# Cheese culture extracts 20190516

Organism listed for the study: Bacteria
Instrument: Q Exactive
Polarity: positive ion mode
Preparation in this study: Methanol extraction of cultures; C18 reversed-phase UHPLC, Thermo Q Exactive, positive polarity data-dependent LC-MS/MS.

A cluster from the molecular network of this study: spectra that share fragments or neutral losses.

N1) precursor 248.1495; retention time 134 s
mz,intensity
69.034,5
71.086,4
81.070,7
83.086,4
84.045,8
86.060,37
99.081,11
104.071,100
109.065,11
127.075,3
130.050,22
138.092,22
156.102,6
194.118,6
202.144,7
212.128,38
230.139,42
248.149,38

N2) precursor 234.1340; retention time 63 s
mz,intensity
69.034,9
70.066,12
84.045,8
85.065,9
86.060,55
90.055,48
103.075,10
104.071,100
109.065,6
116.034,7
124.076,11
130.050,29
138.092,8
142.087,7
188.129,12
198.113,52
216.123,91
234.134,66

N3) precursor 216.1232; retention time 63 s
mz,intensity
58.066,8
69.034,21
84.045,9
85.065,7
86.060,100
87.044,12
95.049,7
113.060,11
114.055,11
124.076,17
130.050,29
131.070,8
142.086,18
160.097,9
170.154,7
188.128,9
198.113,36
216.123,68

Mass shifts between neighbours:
N1 - N2: 14.016 (+CH2)
N2 - N3: 18.011 (+H2O)

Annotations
N2: Level 3: C10H19NO5 | [M+H]+ | Hopantenic acid or isomer | CC(C)(CO)C(O)C(=O)NCCCC(=O)O
N1: Level 3: related to the [M+H]+ ion of Hopantenic acid, CC(C)(CO)C(O)C(=O)NCCCC(=O)O, with +CH2 (+14.0157 Da). Ion C11H22NO5+, neutral C11H21NO5. Suggests one more CH2 (methylated form or homolog). The link is tentative.
N3: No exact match. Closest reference: pantothenic acid, CC(C)(CO)C(O)C(=O)NCCC(=O)O ([M+H-H2O]+ 202.1074), shifted by +14.0157 (+CH2). Ion formula C10H18NO4+. Suggests one more CH2 (methylated form or homolog). Treat the relationship as a lead only.
